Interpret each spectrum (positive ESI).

Spectrum(spectrum="S1", precursor=304.2993, chargeState="1+", productMz=[304.2998, 91.0544, 212.2377, 58.0657, 95.0853, 81.0701, 105.0336, 107.0854, 121.1010, 109.1014, 93.0700, 119.0856, 67.0546, 182.1177], rel=[999, 599, 276, 185, 48, 42, 40, 34, 31, 28, 27, 26, 26, 24], annotation=["precursor", "C7H7+", "C14H30N+", "C3H8N+", "C7H11+", "C6H9+", "", "C8H11+", "", "C8H13+", "C7H9+", "C9H11+", "C5H7+", ""])
Result: [M]+ of C21H38N: Benzododecinium, CCCCCCCCCCCC[N+](C)(C)Cc1ccccc1, or an isomer much like it. Class: Benzene and substituted derivatives. Confidence 0.92. It comes off at 376 s.
Possible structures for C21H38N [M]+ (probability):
- Benzododecinium, CCCCCCCCCCCC[N+](C)(C)Cc1ccccc1 0.92
- not listed 0.08

Spectrum(spectrum="S2", precursor=551.1905, chargeState="1+", productMz=[89.0599, 149.0600, 133.0862, 73.0288, 121.0650, 71.0860, 87.0442, 80.0548, 57.0705, 85.1014, 102.0677, 105.0337, 177.1125, 93.0701], rel=[999, 669, 491, 391, 376, 355, 246, 218, 200, 164, 162, 137, 128, 118], annotation=["C4H9O2+", "C9H9O2+", "", "C3H5O2+", "C8H9O+", "C5H11+", "C4H7O2+", "", "C4H9+", "C6H13+", "", "C7H5O+", "C8H17O4+", "C7H9+"])
Result: Ion formula C30H31O10+; adduct and structure open. Another ion of the same compound would help confirm this. Confidence 0.93. It comes off at 390 s.

Spectrum(spectrum="S3", precursor=457.3313, chargeState="1+", productMz=[165.0913, 205.1226, 203.1070, 95.0857, 109.1013, 81.0702, 191.1069, 69.0703, 107.0858, 149.0964, 121.1014, 177.0913, 439.3219, 137.0962], rel=[999, 239, 154, 131, 128, 121, 104, 97, 97, 84, 82, 82, 66, 65], annotation=["C10H13O2+", "C13H17O2+", "C13H15O2+", "C7H11+", "C8H13+", "C6H9+", "C12H15O2+", "C5H9+", "C8H11+", "C10H13O+", "", "C11H13O2+", "C29H43O3+", "C9H13O+"])
Result: Ion formula C29H45O4+; adduct and structure open. Class: Prenol lipids. Confidence 1.00. It comes off at 379 s.

Spectrum(spectrum="S4", precursor=534.2336, chargeState="1+", productMz=[149.0599, 193.0862, 105.0336, 150.0632, 113.0598, 351.1442, 307.1174], rel=[999, 180, 123, 44, 43, 25, 20], annotation=["C9H9O2+", "C11H13O3+", "C7H5O+", "", "C6H9O2+", "", ""])
Result: Ion C27H36NO10+, likely [M+NH4]+ of C27H32O10; structure open. Class: Benzene and substituted derivatives. Confidence 0.97. It comes off at 374 s.
Possible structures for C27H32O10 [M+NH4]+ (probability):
- O=C(CCCC(=O)OCCOCCOC(=O)c1ccccc1)OCCOCCOC(=O)c1ccccc1 (in silico) 0.20
- not listed 0.80

Spectrum(spectrum="S5", precursor=382.2955, chargeState="1+", productMz=[382.2959, 126.1280, 100.1122, 112.1123, 266.2119, 109.1015, 71.0858, 86.0966, 210.1857, 95.0858, 67.0546, 141.0910, 99.0806, 81.0703], rel=[999, 551, 312, 233, 193, 169, 151, 145, 132, 129, 109, 106, 106, 106], annotation=["precursor", "C8H16N+", "C6H14N+", "C7H14N+", "C16H28NO2+", "C8H13+", "C5H11+", "C5H12N+", "C13H24NO+", "C7H11+", "C5H7+", "C8H13O2+", "C6H11O+", "C6H9+"])
Result: Ion formula C22H40NO4+; adduct and structure open. Confidence 0.98. It comes off at 385 s.

Spectrum(spectrum="S6", precursor=435.2955, chargeState="1+", productMz=[89.0599, 155.0705, 163.1331, 145.1225, 107.0704, 111.0442, 57.0704, 217.1075, 173.0812, 157.0863, 101.0962, 317.1962, 55.0548, 261.1334], rel=[999, 926, 573, 357, 205, 191, 162, 159, 150, 137, 136, 110, 92, 77], annotation=["C4H9O2+", "C8H11O3+", "C8H19O3+ (*OCCOCCOCCCC)", "C8H17O2+ (*CCOCCOCCCC)", "C4H11O3+", "C6H7O2+", "C4H9+ (*CCCC)", "C10H17O5+", "C8H13O4+", "C8H13O3+", "C6H13O+ (*CCOCCCC)", "C16H29O6+ (*CCOC(=O)CCCCC(=O)OCCOCCOCCCC)", "C4H7+", "C12H21O6+"])
Result: [M+H]+, C22H42O8, CCCCOCCOCCOC(=O)CCCCC(=O)OCCOCCOCCCC, Bis[2-(2-butoxyethoxy)ethyl] hexandioate [level 2]. It comes off at 386 s.

Spectrum(spectrum="S7", precursor=483.3681, chargeState="1+", productMz=[125.0963, 97.1013, 189.1124, 483.3691, 83.0858, 57.0704, 71.0859, 95.0857, 81.0701, 55.0548, 85.1014, 227.1283, 107.0857, 109.1013], rel=[999, 966, 622, 539, 451, 437, 385, 343, 281, 252, 248, 237, 226, 213], annotation=["", "C7H13+", "C9H17O4+", "precursor", "C6H11+", "C4H9+", "C5H11+", "C7H11+", "C6H9+", "C4H7+", "C6H13+", "C12H19O4+", "C8H11+", "C8H13+"])
Result: Formula C28H50O6 ([M+H]+), rings plus double bonds: 4. No structure assigned. It comes off at 401 s.

Spectrum(spectrum="S8", precursor=249.1848, chargeState="1+", productMz=[179.1069, 109.0286, 71.0859, 249.1854, 137.0599, 99.0807, 123.0442, 109.1014, 133.1012, 81.0701, 151.1117, 95.0856, 57.0704, 67.0547], rel=[999, 559, 256, 231, 159, 120, 111, 103, 101, 100, 87, 82, 80, 79], annotation=["C11H15O2+", "C6H5O2+", "C5H11+", "precursor", "C8H9O2+", "C6H11O+", "C7H7O2+", "C8H13+", "", "C6H9+", "C10H15O+", "C7H11+", "C4H9+", "C5H7+"])
Result: Ion formula C16H25O2+; adduct and structure open. Confidence 0.99. It comes off at 385 s.

Spectrum(spectrum="S9", precursor=412.3062, chargeState="1+", productMz=[172.1335, 412.3060, 95.0856, 154.1228, 109.1013, 240.1962, 81.0702, 137.0962, 222.1858, 196.2063, 67.0547, 368.3167, 119.0858, 97.1013], rel=[999, 771, 443, 382, 371, 359, 289, 275, 246, 230, 190, 163, 157, 156], annotation=["C9H18NO2+", "precursor", "C7H11+", "C9H16NO+", "C8H13+", "C14H26NO2+", "C6H9+", "C9H13O+", "C14H24NO+", "C13H26N+", "C5H7+", "C22H42NO3+", "C9H11+", "C7H13+"])
Result: Formula only (level 4): C23H41NO5, [M+H]+. It comes off at 379 s.

Spectrum(spectrum="S10", precursor=573.1732, chargeState="1+", productMz=[573.1742, 233.0788, 89.0599, 149.0603, 73.0288, 451.1367, 381.0954, 71.0859, 133.0862, 102.0677, 105.0337, 57.0704, 80.0547, 87.0443], rel=[999, 136, 57, 31, 26, 25, 24, 22, 20, 18, 15, 12, 12, 12], annotation=["precursor", "C11H14NaO4+", "C4H9O2+", "C9H9O2+", "C3H5O2+", "C23H24NaO8+", "C19H18NaO7+", "C5H11+", "", "", "C7H5O+", "C4H9+", "", "C4H7O2+"])
Result: Ion C30H30NaO10+, likely [M+Na]+ of C30H30O10; structure open. Another ion of the same compound would help confirm this. Confidence 0.92. It comes off at 388 s.

Spectrum(spectrum="S11", precursor=322.2377, chargeState="1+", productMz=[71.0860, 206.1544, 99.0806, 322.2388, 224.1652, 81.0701, 136.0758, 95.0858, 137.0962, 57.0704, 107.0856, 109.1014, 276.2696, 69.0703], rel=[999, 983, 681, 430, 368, 177, 170, 160, 136, 93, 88, 84, 83, 82], annotation=["C5H11+", "C13H20NO+", "C6H11O+", "precursor", "C13H22NO2+", "C6H9+", "C8H10NO+", "C7H11+", "C9H13O+", "C4H9+", "C8H11+", "C8H13+", "", "C5H9+"])
Result: Ion formula C19H32NO3+; adduct and structure open. Confidence 0.98. It comes off at 379 s.

Spectrum(spectrum="S12", precursor=418.3166, chargeState="1+", productMz=[400.3064, 90.0551, 136.0607, 118.0500, 72.0448, 60.0449, 401.3084, 95.0858, 83.0857, 109.1014, 81.0701, 382.2966, 69.0703, 107.0857], rel=[999, 946, 899, 554, 275, 144, 111, 101, 90, 88, 84, 81, 81, 69], annotation=["C22H42NO5+", "C3H8NO2+", "C4H10NO4+", "C4H8NO3+", "C3H6NO+", "C2H6NO+", "", "C7H11+", "C6H11+", "C8H13+", "C6H9+", "C22H40NO4+", "C5H9+", "C8H11+"])
Result: Ion C22H44NO6+, likely [M+H]+ of C22H43NO6; structure open. Confidence 0.98. It comes off at 387 s.

Spectrum(spectrum="S13", precursor=431.3519, chargeState="1+", productMz=[95.0857, 109.1014, 107.0857, 431.3528, 81.0701, 121.1013, 135.1170, 97.1013, 123.1170, 147.1170, 119.0856, 69.0703, 133.1014, 71.0859], rel=[999, 751, 699, 693, 624, 618, 451, 440, 438, 424, 410, 406, 396, 351], annotation=["C7H11+", "C8H13+", "C8H11+", "precursor", "C6H9+", "", "C10H15+", "C7H13+", "C9H15+", "C11H15+", "C9H11+", "C5H9+", "", "C5H11+"])
Result: Ion formula C28H47O3+; adduct and structure open. Confidence 0.99. It comes off at 380 s.

Spectrum(spectrum="S14", precursor=454.2930, chargeState="1+", productMz=[313.2738, 62.0606, 95.0857, 81.0702, 57.0705, 71.0859, 83.0859, 109.1015, 282.2787, 155.0107, 314.2770, 67.0546, 107.0858, 69.0704], rel=[999, 336, 181, 142, 137, 132, 124, 117, 113, 105, 91, 83, 82, 81], annotation=["C19H37O3+", "C2H8NO+", "C7H11+", "C6H9+", "C4H9+", "C5H11+", "C6H11+", "C8H13+", "C18H36NO+", "C3H8O5P+", "", "C5H7+", "C8H11+", "C5H9+"])
Result: [M+H]+ of LPE 16:0, C21H44NO7P (rule-based lipid annotation). Branching and the place of the chain on the backbone are not determined. It comes off at 372 s.

Spectrum(spectrum="S15", precursor=343.1541, chargeState="1+", productMz=[163.0757, 105.0337, 57.0704, 143.0704, 60.0450, 69.0702, 81.0701, 95.0858, 127.1122, 83.0858, 107.0856, 97.1016, 125.0963, 109.1011], rel=[999, 890, 395, 311, 278, 267, 202, 189, 189, 179, 178, 171, 159, 147], annotation=["C10H11O2+", "C7H5O+", "C4H9+", "C7H11O3+", "", "C5H9+", "C6H9+", "C7H11+", "C8H15O+", "C6H11+", "C8H11+", "C7H13+", "", "C8H13+"])
Result: Ion formula C20H23O5+; adduct and structure open. Class: Benzene and substituted derivatives. Confidence 0.93. It comes off at 383 s.
Possible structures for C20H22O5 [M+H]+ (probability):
- Di(propylene glycol) dibenzoate, CC(COCC(C)OC(=O)c1ccccc1)OC(=O)c1ccccc1 0.08
- 1-(1-benzoyloxypropoxy)propyl benzoate, CCC(OC(=O)c1ccccc1)OC(CC)OC(=O)c1ccccc1 0.08
- 3-(3-benzoyloxypropoxy)propyl benzoate, O=C(OCCCOCCCOC(=O)c1ccccc1)c1ccccc1 0.03
- 2-(2-benzoyloxypropoxy)propyl benzoate, CC(COC(=O)c1ccccc1)OCC(C)OC(=O)c1ccccc1 0.03
- not listed 0.78

Spectrum(spectrum="S16", precursor=568.2179, chargeState="1+", productMz=[149.0600, 193.0863, 105.0337, 150.0634], rel=[999, 205, 148, 42], annotation=["C9H9O2+", "C11H13O3+", "C7H5O+", ""])
Result: Ion C30H34NO10+, likely [M+NH4]+ of C30H30O10; structure open. Confidence 0.99. It comes off at 388 s.
Possible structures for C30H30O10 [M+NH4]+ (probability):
- O=C(OCCOCCOC(=O)c1ccccc1C(=O)OCCOCCOC(=O)c1ccccc1)c1ccccc1 (in silico) 0.19
- not listed 0.81

Spectrum(spectrum="S17", precursor=429.3372, chargeState="1+", productMz=[95.0857, 121.1012, 109.1014, 429.3409, 81.0702, 107.0856, 119.0856, 123.1169, 69.0703, 71.0860, 147.1167, 97.1014, 135.1172, 411.3303], rel=[999, 843, 833, 833, 816, 788, 788, 778, 773, 744, 731, 670, 669, 628], annotation=["C7H11+", "", "C8H13+", "precursor", "C6H9+", "C8H11+", "C9H11+", "C9H15+", "C5H9+", "C5H11+", "C11H15+", "C7H13+", "C10H15+", ""])
Result: Tentative: Ergosterol peroxide (C28H44O3, [M+H]+), C1CC2(C)C3CCC4(C)C(C(C)C=CC(C)C(C)C)CCC4C34C=CC2(CC1O)OO4, or a close isomer. Compound class: Steroids and steroid derivatives. It comes off at 383 s.

Spectrum(spectrum="S18", precursor=396.3112, chargeState="1+", productMz=[396.3117, 126.1279, 100.1122, 280.2274, 224.2012, 71.0859, 109.1013, 99.0806, 254.2116, 225.1852, 154.1230, 141.0912, 67.0546, 95.0857], rel=[999, 796, 435, 278, 227, 156, 119, 116, 107, 106, 96, 94, 93, 81], annotation=["precursor", "C8H16N+", "C6H14N+", "C17H30NO2+", "C14H26NO+", "C5H11+", "C8H13+", "C6H11O+", "C15H28NO2+", "C14H25O2+", "C9H16NO+", "C8H13O2+", "C5H7+", "C7H11+"])
Result: Ion formula C23H42NO4+; adduct and structure open. Confidence 0.97. It comes off at 403 s.

Spectrum(spectrum="S19", precursor=522.3536, chargeState="1+", productMz=[184.0736, 104.1071, 86.0966, 149.0600, 125.0000, 522.3610, 125.0963, 83.0858, 60.0813, 95.0856, 81.0704, 109.1015, 97.1015, 93.0700], rel=[999, 765, 187, 109, 78, 71, 65, 63, 57, 55, 53, 47, 42, 40], annotation=["C5H15NO4P+", "C5H14NO+", "C5H12N+", "C9H9O2+", "C2H6O4P+", "precursor", "", "C6H11+", "C3H10N+", "C7H11+", "C6H9+", "C8H13+", "C7H13+", "C7H9+"])
Result: Level 3: LPC 18:1 | C26H52NO7P | [M+H]+. It comes off at 384 s.

Spectrum(spectrum="S20", precursor=388.3060, chargeState="1+", productMz=[106.0500, 60.0449, 88.0394, 370.2956], rel=[999, 443, 130, 30], annotation=["C3H8NO3+", "C2H6NO+", "C3H6NO2+", ""])
Result: Ion C21H42NO5+, likely [M+H]+ of C21H41NO5; structure open. Class: Carboxylic acids and derivatives. Confidence 0.98. It comes off at 392 s.
Possible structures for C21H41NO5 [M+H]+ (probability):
- CCCCCCC(O)CCCCCCCCCCC(=O)NC(CO)C(=O)O (in silico) 0.15
- CCCCCCCCCCCCCCCC(O)CC(=O)NC(CO)C(=O)O (in silico) 0.05
- Mycestericin F, CCCCCCC(=O)CCCCCCCCCCC(O)C(N)(CO)C(=O)O 0.03
- not listed 0.77

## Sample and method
Species: Homo sapiens
MS platform: Q Exactive
Method: C18 RP-UHPLC Q Exactive positive
Extract: 90% methanol
Swab type: S3
Material: feces
Project: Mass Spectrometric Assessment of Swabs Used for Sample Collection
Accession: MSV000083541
